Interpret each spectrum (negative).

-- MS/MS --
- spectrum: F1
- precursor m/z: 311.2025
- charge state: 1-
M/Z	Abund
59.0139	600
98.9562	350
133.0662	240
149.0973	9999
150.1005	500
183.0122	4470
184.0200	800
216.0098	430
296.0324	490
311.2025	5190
Fragment formulas: 149.0973 C10H13O-, 59.0139 C2H3O2-. Likely formula C21H28O2 ([M-H]-, ion C21H27O2-). Collision energy 27.5.
Candidates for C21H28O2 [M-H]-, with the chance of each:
4-tert-butyl-2-[(5-tert-butyl-2-hydroxyphenyl)methyl]phenol, CC(C)(C)c1ccc(O)c(Cc2cc(C(C)(C)C)ccc2O)c1 13%
Cc1ccc(C(C)C)c(O)c1Cc1c(C)ccc(C(C)C)c1O 9%
2-tert-butyl-6-[(3-tert-butyl-2-hydroxyphenyl)methyl]phenol, CC(C)(C)c1cccc(Cc2cccc(C(C)(C)C)c2O)c1O 5%
4-butan-2-yl-2-[(5-butan-2-yl-2-hydroxyphenyl)methyl]phenol, CCC(C)c1ccc(O)c(Cc2cc(C(C)CC)ccc2O)c1 4%
Cc1cc(Cc2cc(C)c(C(C)C)cc2O)c(O)cc1C(C)C 3%
none of these 66%

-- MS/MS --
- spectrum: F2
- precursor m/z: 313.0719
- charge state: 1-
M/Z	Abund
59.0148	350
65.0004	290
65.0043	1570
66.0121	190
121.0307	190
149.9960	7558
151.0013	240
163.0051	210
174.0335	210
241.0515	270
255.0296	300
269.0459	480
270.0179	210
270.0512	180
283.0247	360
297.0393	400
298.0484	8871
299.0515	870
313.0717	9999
The ion is C17H13O6-. Likely class: Flavonoids. Collision energy 27.5.

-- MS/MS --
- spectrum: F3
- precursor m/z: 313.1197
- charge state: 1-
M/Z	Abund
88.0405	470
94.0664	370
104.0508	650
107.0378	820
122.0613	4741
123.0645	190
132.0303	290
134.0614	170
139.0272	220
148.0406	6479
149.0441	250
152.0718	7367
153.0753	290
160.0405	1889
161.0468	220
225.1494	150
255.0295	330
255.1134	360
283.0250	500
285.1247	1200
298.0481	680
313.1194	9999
The ion is C17H17N2O4-. Collision energy 27.5.

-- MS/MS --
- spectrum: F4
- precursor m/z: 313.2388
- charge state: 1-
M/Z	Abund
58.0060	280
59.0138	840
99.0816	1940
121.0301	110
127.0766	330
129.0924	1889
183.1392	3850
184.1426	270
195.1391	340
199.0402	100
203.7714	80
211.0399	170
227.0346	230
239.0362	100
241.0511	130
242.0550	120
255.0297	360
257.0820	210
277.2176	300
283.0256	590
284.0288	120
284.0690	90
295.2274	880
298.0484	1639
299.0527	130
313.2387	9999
C18H34O4, [M-H]-: FA 18:1;O2 or an isomer (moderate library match). The places of the oxygens and of any double bond are not determined. Collision energy 27.5.

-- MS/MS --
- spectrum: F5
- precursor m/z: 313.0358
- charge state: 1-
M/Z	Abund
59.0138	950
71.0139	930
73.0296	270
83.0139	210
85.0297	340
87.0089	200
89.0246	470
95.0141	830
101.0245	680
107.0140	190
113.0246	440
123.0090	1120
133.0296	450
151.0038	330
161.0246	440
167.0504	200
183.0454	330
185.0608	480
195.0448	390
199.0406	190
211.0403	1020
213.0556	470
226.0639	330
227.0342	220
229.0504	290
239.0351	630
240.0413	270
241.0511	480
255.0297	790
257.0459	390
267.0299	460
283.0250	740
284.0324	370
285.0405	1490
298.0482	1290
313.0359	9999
The ion is C16H9O7-. Collision energy 27.5.

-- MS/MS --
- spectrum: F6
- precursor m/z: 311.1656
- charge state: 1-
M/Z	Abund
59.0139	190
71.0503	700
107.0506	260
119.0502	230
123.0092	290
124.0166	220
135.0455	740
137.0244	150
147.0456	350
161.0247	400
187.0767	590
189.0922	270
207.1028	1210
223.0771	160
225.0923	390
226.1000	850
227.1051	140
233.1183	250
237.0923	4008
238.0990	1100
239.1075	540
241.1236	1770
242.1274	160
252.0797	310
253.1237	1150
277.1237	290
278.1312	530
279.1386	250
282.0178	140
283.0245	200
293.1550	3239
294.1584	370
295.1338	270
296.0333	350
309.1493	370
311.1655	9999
Main product ions: 293.1550 C20H21O2-, 241.1236 C16H17O2-, 237.0923 C16H13O2-. Likely formula C20H24O3 ([M-H]-, ion C20H23O3-). Collision energy 27.5.

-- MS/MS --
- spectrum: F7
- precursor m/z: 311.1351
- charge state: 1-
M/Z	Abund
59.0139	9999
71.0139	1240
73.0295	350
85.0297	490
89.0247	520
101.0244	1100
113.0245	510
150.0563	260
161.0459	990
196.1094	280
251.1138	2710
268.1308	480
Peaks explained: 251.1138 C10H19O7-, 71.0139 C3H3O2-, 59.0139 C2H3O2-. The ion is C12H23O9-. Collision energy 27.5.

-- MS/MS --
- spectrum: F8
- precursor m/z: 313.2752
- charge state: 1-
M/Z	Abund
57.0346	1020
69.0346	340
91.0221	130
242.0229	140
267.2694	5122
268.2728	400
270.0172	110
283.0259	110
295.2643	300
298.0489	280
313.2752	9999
The ion is C19H37O3-. Collision energy 27.5.

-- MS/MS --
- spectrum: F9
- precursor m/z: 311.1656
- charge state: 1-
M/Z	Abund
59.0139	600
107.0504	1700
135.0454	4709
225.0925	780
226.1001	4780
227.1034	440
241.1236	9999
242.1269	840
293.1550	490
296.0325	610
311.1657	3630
Likely formula C20H24O3 ([M-H]-, ion C20H23O3-). Collision energy 27.5.
Candidates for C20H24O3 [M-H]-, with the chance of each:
C=C(C)C(O)Cc1c(O)cc(CCc2ccccc2)cc1OC 29%
C=C(C)C(O)Cc1c(O)cc(OC)cc1CCc1ccccc1 (in silico) 5%
none of these 66%

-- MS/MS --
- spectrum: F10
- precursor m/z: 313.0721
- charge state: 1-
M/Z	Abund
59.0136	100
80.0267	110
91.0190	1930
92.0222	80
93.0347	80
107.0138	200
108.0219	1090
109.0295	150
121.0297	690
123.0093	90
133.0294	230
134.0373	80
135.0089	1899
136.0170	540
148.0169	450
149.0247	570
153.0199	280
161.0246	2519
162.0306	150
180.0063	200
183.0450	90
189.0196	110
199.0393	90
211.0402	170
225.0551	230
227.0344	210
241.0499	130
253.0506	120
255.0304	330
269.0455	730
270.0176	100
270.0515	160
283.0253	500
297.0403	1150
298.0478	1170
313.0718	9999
The ion is C17H13O6-. Collision energy 27.5.

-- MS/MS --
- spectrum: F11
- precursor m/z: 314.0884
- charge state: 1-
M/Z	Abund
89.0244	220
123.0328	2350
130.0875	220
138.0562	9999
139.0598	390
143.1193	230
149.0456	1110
Assigned ions: 149.0456 C5H9O5-, 138.0562 C7H8NO2-. Likely formula C13H17NO8 ([M-H]-, ion C13H16NO8-). Collision energy 27.5.
Candidates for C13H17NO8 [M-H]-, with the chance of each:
Cc1c(OC2OC(C(=O)O)C(O)C(O)C2O)c(=O)ccn1C 11%
none of these 89%

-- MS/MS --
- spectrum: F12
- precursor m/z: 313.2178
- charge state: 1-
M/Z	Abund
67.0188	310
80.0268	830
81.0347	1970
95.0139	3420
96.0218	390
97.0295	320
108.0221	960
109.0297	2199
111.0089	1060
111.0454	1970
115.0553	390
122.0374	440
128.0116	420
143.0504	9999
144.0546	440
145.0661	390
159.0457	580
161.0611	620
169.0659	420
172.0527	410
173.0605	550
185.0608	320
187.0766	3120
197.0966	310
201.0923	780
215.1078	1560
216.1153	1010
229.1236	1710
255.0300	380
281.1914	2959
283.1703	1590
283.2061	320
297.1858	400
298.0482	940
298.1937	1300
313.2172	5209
Likely formula C21H30O2 ([M-H]-, ion C21H29O2-). Collision energy 27.5.

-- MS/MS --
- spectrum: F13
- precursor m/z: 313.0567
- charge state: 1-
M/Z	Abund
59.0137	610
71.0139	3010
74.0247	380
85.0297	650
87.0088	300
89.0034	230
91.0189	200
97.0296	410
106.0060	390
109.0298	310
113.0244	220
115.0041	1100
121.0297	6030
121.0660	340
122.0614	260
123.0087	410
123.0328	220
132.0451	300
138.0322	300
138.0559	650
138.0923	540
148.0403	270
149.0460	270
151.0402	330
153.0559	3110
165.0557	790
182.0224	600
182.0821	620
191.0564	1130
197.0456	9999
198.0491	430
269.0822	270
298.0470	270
Likely formula C13H14O9 ([M-H]-, ion C13H13O9-). Likely class: Benzene and substituted derivatives. Collision energy 27.5.
Candidates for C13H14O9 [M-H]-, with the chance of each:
COc1cc(C(=O)OC(CC(=O)O)C(=O)O)cc(OC)c1O (in silico) 22%
none of these 78%

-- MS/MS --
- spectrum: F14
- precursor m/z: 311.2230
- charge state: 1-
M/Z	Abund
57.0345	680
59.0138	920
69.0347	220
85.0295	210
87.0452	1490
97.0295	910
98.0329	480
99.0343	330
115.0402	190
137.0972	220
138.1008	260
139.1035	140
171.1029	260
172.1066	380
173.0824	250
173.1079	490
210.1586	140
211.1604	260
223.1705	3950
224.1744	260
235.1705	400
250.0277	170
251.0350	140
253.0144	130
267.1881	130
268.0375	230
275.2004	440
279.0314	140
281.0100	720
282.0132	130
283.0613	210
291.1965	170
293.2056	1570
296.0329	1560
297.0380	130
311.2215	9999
Fragment formulas: 223.1705 C14H23O2-, 87.0452 C4H7O2-, 59.0138 C2H3O2-. The ion is C18H31O4-. Collision energy 27.5.

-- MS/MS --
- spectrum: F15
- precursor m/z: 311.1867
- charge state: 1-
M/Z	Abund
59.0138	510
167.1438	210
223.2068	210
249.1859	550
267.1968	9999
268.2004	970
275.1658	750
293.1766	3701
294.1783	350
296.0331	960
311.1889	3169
Fragment formulas: 293.1766 C17H25O4-, 275.1658 C17H23O3-, 267.1968 C16H27O3-. Likely formula C17H28O5 ([M-H]-, ion C17H27O5-). Collision energy 27.5.
Candidates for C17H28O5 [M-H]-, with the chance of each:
11-(2-hydroxy-3,4-dimethyl-5-oxofuran-2-yl)undecanoic acid, CC1=C(C)C(O)(CCCCCCCCCCC(=O)O)OC1=O 35%
none of these 65%

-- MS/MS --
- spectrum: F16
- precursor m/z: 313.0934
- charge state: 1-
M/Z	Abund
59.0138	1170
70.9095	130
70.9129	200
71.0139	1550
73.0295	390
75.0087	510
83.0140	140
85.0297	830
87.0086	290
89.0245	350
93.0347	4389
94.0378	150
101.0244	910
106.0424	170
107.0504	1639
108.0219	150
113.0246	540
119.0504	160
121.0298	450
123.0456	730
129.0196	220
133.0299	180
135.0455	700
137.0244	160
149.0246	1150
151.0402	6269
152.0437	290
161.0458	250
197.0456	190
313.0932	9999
Likely formula C14H18O8 ([M-H]-, ion C14H17O8-). Likely class: Organooxygen compounds. Collision energy 27.5.

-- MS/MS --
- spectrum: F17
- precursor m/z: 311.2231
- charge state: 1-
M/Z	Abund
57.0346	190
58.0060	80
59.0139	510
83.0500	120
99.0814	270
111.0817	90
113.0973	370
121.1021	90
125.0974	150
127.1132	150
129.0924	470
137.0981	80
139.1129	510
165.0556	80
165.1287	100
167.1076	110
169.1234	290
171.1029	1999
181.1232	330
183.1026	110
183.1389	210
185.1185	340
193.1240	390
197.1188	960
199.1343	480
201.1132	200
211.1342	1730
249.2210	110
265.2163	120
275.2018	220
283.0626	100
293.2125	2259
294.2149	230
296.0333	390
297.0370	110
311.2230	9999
The ion is C18H31O4-. Collision energy 27.5.

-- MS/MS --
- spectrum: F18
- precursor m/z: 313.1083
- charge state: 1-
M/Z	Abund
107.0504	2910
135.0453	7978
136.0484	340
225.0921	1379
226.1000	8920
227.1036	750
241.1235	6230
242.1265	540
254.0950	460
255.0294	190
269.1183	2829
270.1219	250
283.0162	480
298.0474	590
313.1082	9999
Likely formula C18H18O5 ([M-H]-, ion C18H17O5-). Collision energy 27.5.
Candidates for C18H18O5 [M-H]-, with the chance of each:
Agrimonolide, COc1ccc(CCC2Cc3cc(O)cc(O)c3C(=O)O2)cc1 10%
Cc1cc(C(C)(c2ccc(O)c(C)c2)C2OC(=O)O2)ccc1O 4%
COc1ccc(C(=O)C(=O)O)cc1OCc1c(C)cccc1C 3%
none of these 83%

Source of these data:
Source given for the study: Amorpha fruticosa
Instrument: Q Exactive
Study: Reference metabolome of Amorpha fruticosa, several tissues, redundant spectra removed
